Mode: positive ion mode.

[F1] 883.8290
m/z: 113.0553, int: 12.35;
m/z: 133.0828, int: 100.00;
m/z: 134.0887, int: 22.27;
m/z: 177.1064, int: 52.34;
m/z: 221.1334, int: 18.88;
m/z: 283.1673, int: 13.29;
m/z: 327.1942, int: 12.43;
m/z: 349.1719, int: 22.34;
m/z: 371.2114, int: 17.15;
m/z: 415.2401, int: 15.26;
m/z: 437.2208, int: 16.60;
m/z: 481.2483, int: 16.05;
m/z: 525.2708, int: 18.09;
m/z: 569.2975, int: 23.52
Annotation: Unassigned. RT 339 s.

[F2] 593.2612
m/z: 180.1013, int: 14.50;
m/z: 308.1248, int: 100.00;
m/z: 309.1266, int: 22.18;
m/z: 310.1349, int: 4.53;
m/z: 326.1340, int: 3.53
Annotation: The ion is C34H38N2NaO6+. RT 456 s.
Peaks: 308.1248 C17H19NNaO3+ | 180.1013 C10H14NO2+

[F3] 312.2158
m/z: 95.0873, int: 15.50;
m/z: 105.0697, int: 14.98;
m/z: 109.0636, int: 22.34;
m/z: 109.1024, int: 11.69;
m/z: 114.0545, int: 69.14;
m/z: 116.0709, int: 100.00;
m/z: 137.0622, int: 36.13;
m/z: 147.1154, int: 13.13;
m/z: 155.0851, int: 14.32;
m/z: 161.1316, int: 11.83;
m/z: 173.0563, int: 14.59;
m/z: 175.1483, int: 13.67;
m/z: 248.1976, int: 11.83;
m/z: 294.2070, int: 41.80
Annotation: C17H30NO4+; most likely C17H29NO4 as [M+H]+. No structure assigned. Class: Carboxylic acids and derivatives. RT 443 s.
Peaks: 294.2070 C17H28NO3+ (loss of H2O) | 175.1483 C13H19+ | 161.1316 C12H17+ | 155.0851 C12H11+ | 116.0709 C5H10NO2+ | 114.0545 C5H8NO2+ | 109.1024 C8H13+ | 105.0697 C8H9+

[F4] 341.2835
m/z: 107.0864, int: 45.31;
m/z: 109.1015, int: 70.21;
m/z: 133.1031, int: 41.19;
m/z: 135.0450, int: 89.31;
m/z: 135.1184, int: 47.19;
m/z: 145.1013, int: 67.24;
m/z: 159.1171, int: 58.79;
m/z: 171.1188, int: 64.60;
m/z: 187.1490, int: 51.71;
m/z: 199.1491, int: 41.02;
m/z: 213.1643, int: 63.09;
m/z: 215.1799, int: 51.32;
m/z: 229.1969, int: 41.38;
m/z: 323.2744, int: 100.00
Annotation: The ion is C24H37O+. RT 601 s.
Ranked candidates for C24H40O3 [M+H-2H2O]+: CC(CCCO)C1CCC2C3CCC4CC(O)CCC4(C)C3CC(=O)C12C 5% | CC(CCC=O)C1CCC2C3C(O)CC4CCCCC4(C)C3CC(O)C12C 5% | not listed 90%
Peaks: 323.2744 C24H35+ (loss of H2O) | 229.1969 C17H25+ | 215.1799 C16H23+ | 213.1643 C16H21+ | 199.1491 C15H19+ | 187.1490 C14H19+ | 159.1171 C12H15+ | 145.1013 C11H13+ | 109.1015 C8H13+ | 107.0864 C8H11+

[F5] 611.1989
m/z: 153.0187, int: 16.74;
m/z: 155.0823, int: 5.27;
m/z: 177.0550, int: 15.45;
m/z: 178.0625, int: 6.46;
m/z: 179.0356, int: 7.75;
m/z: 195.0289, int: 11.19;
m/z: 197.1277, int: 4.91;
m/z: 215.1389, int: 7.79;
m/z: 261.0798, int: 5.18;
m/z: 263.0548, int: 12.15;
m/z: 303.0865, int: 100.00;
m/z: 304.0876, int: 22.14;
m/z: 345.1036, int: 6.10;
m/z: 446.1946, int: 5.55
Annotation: [M+H]+ of C28H34O15: Hesperidin, COc1ccc(C2CC(=O)c3c(O)cc(OC4OC(COC5OC(C)C(O)C(O)C5O)C(O)C(O)C4O)cc3O2)cc1O, or an isomer much like it. RT 273 s.
Ranked candidates for C28H34O15 [M+H]+: Hesperidin, COc1ccc(C2CC(=O)c3c(O)cc(OC4OC(COC5OC(C)C(O)C(O)C5O)C(O)C(O)C4O)cc3O2)cc1O 28% | Neohesperidin, COc1ccc(C2CC(=O)c3c(O)cc(OC4OC(CO)C(O)C(O)C4OC4OC(C)C(O)C(O)C4O)cc3O2)cc1O 9% | Clematin, COc1cc(C2CC(=O)c3c(O)cc(OC4OC(COC5OC(C)C(O)C(O)C5O)C(O)C(O)C4O)cc3O2)ccc1O 6% | COc1cc(O)cc(C2CC(=O)c3c(O)cc(OC4OC(CO)C(O)C(O)C4OC4OC(C)C(O)C(O)C4O)cc3O2)c1 4% | COc1cc(C2CC(=O)c3c(O)cc(OC4OC(CO)C(O)C(O)C4OC4OC(C)C(O)C(O)C4O)cc3O2)ccc1O 4% | not listed 49%
Peaks: 345.1036 C11H21O12+ | 303.0865 C16H15O6+ | 263.0548 C13H11O6+ | 261.0798 C7H17O10+ | 195.0289 C9H7O5+ | 177.0550 C10H9O3+ | 153.0187 C7H5O4+

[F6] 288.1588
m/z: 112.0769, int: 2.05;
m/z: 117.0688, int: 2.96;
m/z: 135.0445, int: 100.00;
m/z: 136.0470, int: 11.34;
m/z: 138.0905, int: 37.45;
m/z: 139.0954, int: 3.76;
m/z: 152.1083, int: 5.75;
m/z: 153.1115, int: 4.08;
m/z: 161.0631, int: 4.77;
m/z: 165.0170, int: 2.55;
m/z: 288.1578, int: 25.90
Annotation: Formula C17H21NO3, ion [M+H]+. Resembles Piperanine (O=C(C=CCCc1ccc2c(c1)OCO2)N1CCCCC1) but not peak for peak; possibly an isomer. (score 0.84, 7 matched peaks). RT 448 s.
Peaks: 288.1578 C17H22NO3+ (precursor) | 152.1083 C9H14NO+ | 138.0905 C8H12NO+ | 135.0445 C8H7O2+ | 117.0688 C9H9+

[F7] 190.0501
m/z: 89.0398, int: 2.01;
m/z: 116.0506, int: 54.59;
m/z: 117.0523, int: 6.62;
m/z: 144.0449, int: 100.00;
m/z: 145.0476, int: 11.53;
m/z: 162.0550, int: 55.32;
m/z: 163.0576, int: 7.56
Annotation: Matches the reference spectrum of Kynurenic acid. Formula C10H7NO3, ion [M+H]+, structure O=C(O)c1cc(O)c2ccccc2n1. Isomers are not excluded. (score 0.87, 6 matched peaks). RT 244 s.
Peaks: 162.0550 C9H8NO2+ (loss of CO) | 144.0449 C9H6NO+ (loss of CH2O2) | 116.0506 C8H6N+ (loss of C2H2O3) | 89.0398 C7H5+

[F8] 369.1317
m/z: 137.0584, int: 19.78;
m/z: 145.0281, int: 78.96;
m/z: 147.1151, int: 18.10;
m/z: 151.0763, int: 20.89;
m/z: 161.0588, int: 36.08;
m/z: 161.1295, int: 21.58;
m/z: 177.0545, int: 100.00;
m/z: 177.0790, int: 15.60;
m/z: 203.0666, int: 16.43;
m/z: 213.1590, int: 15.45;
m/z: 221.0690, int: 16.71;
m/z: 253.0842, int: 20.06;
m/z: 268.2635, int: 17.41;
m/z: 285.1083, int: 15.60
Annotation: C21H21O6+; most likely C21H20O6 as [M+H]+. No structure assigned. RT 479 s.
Ranked candidates for C21H20O6 [M+H]+: curcumin, COc1cc(C=CC(=O)CC(=O)C=Cc2ccc(O)c(OC)c2)ccc1O 10% | COc1ccc(C=CC(=O)CC(=O)C=Cc2cccc(O)c2OC)cc1O 6% | COc1ccc(C=CC(=O)CC(=O)C=Cc2ccc(O)c(OC)c2)cc1O 6% | COc1cc(C=CC(=O)CC(=O)C=Cc2ccc(O)c(CO)c2)ccc1O 6% | COc1cc(C=CC(=O)CC(=O)C=Cc2cccc(O)c2OC)ccc1O 4% | not listed 68%
Peaks: 253.0842 C16H13O3+ | 177.0545 C10H9O3+ | 161.0588 C10H9O2+ | 151.0763 C9H11O2+ | 145.0281 C9H5O2+

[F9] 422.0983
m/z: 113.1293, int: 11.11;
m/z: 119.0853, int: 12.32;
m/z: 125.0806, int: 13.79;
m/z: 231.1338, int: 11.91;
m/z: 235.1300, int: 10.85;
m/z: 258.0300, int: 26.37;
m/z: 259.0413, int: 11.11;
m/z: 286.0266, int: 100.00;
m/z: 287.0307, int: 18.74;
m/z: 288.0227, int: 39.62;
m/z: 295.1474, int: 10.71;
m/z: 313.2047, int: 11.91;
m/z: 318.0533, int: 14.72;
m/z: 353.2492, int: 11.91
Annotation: [M+H]+ of C20H20ClNO7: O-Des[2-aminoethyl]-O-carboxymethyl dehydroamlodipine, CCOC(=O)c1c(COCC(=O)O)nc(C)c(C(=O)OC)c1-c1ccccc1Cl. Class: Benzene and substituted derivatives. RT 416 s.
Ranked candidates for C20H20ClNO7 [M+H]+: O-Des[2-aminoethyl]-O-carboxymethyl dehydroamlodipine, CCOC(=O)c1c(COCC(=O)O)nc(C)c(C(=O)OC)c1-c1ccccc1Cl 100% | not listed 0%
Peaks: 318.0533 C16H13ClNO4+ | 286.0266 C15H9ClNO3+ | 259.0413 C14H10ClNO2+• | 258.0300 C14H9ClNO2+ | 119.0853 C9H11+

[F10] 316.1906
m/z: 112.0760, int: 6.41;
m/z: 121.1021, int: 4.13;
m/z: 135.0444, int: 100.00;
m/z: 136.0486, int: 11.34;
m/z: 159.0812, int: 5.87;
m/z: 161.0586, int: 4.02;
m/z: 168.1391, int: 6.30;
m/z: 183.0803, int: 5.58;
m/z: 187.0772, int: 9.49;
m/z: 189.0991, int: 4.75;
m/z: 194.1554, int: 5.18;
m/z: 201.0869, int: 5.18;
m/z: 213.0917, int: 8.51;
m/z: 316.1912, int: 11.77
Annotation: The ion is C19H26NO3+. RT 521 s.
Peaks: 316.1912 C19H26NO3+ (precursor) | 213.0917 C14H13O2+ | 194.1554 C12H20NO+ | 183.0803 C13H11O+ | 168.1391 C10H18NO+ | 161.0586 C10H9O2+ | 159.0812 C11H11O+ | 135.0444 C8H7O2+ | 121.1021 C9H13+ | 112.0760 C6H10NO+

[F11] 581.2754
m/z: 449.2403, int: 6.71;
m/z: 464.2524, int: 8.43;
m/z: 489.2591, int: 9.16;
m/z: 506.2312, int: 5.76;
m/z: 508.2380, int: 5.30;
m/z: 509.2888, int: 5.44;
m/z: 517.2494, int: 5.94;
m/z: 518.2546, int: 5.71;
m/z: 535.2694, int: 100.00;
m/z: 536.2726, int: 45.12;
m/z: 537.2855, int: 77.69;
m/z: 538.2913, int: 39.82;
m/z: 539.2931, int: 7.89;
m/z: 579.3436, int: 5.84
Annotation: C34H37N4O5+; most likely C34H36N4O5 as [M+H]+. No structure assigned. RT 668 s.
Ranked candidates for C34H36N4O5 [M+H]+: C=Cc1c2[nH]c(c1C)C=C1NC(=C3c4[nH]c(c(C)c4C(=O)C3C(=O)O)C=c3[nH]c(c(C)c3CC)=C2)C(CCC(=O)O)C1C 44% | C=Cc1c(C)c2cc3nc(c(CC(=O)O)c4[nH]c(cc5nc(cc1[nH]2)C(C)=C5CC)c(C)c4C(=O)O)C(CCC=O)C3C 8% | CCC1=C(C)c2cc3nc(cc4[nH]c(c5c6[nH]c(cc1n2)c(C)c6C(=O)OC5=O)C(CCC(=O)O)C4C)C(C)=C3C(C)C 8% | not listed 40%
Peaks: 537.2855 C33H37N4O3+ (loss of CO2) | 535.2694 C33H35N4O3+ (loss of CH2O2) | 509.2888 C32H37N4O2+ (loss of C2O3) | 506.2312 C33H32NO4+ (loss of CH5N3O) | 449.2403 C27H33N2O4+

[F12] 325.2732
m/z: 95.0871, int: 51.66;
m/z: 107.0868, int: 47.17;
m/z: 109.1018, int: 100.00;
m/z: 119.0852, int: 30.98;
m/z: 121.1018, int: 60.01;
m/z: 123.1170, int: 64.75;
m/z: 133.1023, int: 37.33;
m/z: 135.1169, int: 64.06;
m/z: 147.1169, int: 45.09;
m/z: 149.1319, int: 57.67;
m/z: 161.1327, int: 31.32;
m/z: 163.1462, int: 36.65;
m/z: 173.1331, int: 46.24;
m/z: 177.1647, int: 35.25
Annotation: Best ion formula, uncertain: C20H37O3+. RT 581 s.
Peaks: 177.1647 C13H21+ | 173.1331 C13H17+ | 161.1327 C12H17+ | 149.1319 C11H17+ | 147.1169 C11H15+ | 135.1169 C10H15+ | 133.1023 C10H13+ | 123.1170 C9H15+ | 121.1018 C9H13+ | 119.0852 C9H11+ | 109.1018 C8H13+ | 107.0868 C8H11+

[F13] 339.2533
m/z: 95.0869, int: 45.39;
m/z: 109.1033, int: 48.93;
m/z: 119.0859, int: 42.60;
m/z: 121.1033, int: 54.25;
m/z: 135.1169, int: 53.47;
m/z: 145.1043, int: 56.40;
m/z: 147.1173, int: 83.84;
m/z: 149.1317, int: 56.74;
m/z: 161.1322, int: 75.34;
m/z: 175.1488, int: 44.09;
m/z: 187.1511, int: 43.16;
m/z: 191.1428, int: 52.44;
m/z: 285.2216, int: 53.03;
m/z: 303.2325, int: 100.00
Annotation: C20H35O4+; most likely C20H34O4 as [M+H]+. No structure assigned. RT 562 s.
Peaks: 303.2325 C20H31O2+ (loss of 2 H2O) | 285.2216 C20H29O+ (loss of 3 H2O) | 191.1428 C13H19O+ | 175.1488 C13H19+ | 161.1322 C12H17+ | 149.1317 C11H17+ | 147.1173 C11H15+ | 135.1169 C10H15+ | 119.0859 C9H11+

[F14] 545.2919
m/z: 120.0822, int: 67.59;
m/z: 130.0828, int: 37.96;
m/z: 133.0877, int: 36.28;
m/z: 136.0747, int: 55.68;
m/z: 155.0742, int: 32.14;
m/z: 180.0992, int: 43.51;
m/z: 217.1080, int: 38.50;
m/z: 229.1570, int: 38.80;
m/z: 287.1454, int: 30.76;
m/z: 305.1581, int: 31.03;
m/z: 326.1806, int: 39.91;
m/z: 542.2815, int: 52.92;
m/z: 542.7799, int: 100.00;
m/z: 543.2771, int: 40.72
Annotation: No annotation. RT 275 s.

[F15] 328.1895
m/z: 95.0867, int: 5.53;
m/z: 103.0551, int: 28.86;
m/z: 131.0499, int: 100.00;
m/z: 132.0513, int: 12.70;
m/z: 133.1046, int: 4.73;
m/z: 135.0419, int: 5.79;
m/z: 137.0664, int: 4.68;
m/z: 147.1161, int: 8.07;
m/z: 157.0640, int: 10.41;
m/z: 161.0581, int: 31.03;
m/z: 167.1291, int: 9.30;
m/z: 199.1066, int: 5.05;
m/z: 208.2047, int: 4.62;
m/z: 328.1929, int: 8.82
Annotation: The ion is C20H26NO3+. RT 539 s.
Peaks: 328.1929 C20H26NO3+ (precursor) | 157.0640 C11H9O+ | 147.1161 C11H15+ | 131.0499 C9H7O+ | 103.0551 C8H7+ | 95.0867 C7H11+

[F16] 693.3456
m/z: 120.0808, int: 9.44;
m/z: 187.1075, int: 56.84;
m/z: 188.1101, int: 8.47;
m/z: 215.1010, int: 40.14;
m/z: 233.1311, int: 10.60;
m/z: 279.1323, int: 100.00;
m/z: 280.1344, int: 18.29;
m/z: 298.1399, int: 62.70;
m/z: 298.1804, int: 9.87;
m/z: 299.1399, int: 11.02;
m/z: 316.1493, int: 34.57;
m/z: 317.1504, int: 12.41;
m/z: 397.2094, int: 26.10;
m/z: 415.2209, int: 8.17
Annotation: C32H49N6O11+; most likely C32H48N6O11 as [M+H]+. No structure assigned. RT 232 s.
Ranked candidates for C32H48N6O11 [M+H]+: CC(C)C(NC(=O)C(N)CC(=O)O)C(=O)NC(C(=O)NC(C(=O)N1CCCC1C(=O)NC(Cc1ccc(O)cc1)C(=O)O)C(C)C)C(C)O (in silico) 20% | not listed 80%
Peaks: 316.1493 C13H22N3O6+ | 299.1399 C17H19N2O3+ | 298.1804 C19H24NO2+ | 298.1399 C13H20N3O5+ | 233.1311 C18H17+ | 215.1010 C7H13N5O3+• | 187.1075 C8H15N2O3+ | 120.0808 C8H10N+

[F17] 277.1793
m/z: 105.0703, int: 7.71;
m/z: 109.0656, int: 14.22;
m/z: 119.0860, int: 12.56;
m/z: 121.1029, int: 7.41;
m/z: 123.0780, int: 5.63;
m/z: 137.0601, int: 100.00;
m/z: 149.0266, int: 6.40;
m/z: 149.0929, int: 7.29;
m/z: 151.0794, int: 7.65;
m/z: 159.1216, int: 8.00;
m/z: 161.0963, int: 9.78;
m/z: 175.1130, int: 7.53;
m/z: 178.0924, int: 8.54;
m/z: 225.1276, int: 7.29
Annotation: The ion is C17H25O3+. RT 510 s.
Ranked candidates for C17H24O3 [M+H]+: shogaol, CCCCCC=CC(=O)CCc1ccc(O)c(OC)c1 10% | not listed 90%
Peaks: 225.1276 C16H17O+ (loss of CH8O2) | 175.1130 C12H15O+ | 161.0963 C11H13O+ | 137.0601 C8H9O2+ | 119.0860 C9H11+ | 109.0656 C7H9O+ | 105.0703 C8H9+

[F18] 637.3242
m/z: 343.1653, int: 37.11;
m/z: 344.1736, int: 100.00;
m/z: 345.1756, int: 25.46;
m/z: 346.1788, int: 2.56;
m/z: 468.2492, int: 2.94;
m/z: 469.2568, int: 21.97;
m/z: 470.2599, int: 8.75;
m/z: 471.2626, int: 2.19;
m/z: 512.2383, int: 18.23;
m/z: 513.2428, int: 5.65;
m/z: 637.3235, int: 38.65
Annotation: No annotation. RT 296 s.

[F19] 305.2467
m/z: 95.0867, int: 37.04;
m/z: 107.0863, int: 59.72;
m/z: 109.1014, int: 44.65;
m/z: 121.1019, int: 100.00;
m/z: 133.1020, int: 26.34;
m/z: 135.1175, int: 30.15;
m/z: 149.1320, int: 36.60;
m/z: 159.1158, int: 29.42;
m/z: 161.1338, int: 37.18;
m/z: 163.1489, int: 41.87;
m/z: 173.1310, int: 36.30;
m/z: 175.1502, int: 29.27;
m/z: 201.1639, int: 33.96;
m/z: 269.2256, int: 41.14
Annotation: The ion is C20H33O2+. RT 716 s.
Peaks: 269.2256 C20H29+ (loss of 2 H2O) | 201.1639 C15H21+ | 163.1489 C12H19+ | 159.1158 C12H15+ | 149.1320 C11H17+ | 135.1175 C10H15+ | 133.1020 C10H13+ | 121.1019 C9H13+ | 109.1014 C8H13+ | 107.0863 C8H11+ | 95.0867 C7H11+

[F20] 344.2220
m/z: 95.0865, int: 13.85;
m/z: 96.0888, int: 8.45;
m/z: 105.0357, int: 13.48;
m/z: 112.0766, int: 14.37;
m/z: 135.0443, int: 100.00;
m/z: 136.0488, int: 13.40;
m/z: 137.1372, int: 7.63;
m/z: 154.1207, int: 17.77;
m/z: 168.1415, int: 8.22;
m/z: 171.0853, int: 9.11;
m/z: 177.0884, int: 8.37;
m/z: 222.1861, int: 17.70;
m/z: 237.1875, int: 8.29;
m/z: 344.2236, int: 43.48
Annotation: The ion is C21H30NO3+. RT 595 s.
Peaks: 344.2236 C21H30NO3+ (precursor) | 222.1861 C14H24NO+ | 135.0443 C8H7O2+ | 112.0766 C6H10NO+ | 95.0865 C7H11+

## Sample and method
Sample origin: Homo sapiens
Acquired on: maXis
Study design: MS/MS data were collected from human stool samples in a time course study.
This injection: material: stool; method: maXis instrument, MS/MS
Data set: Human Stool Study from Human Stool
Keywords: Human, Time Course, Stool
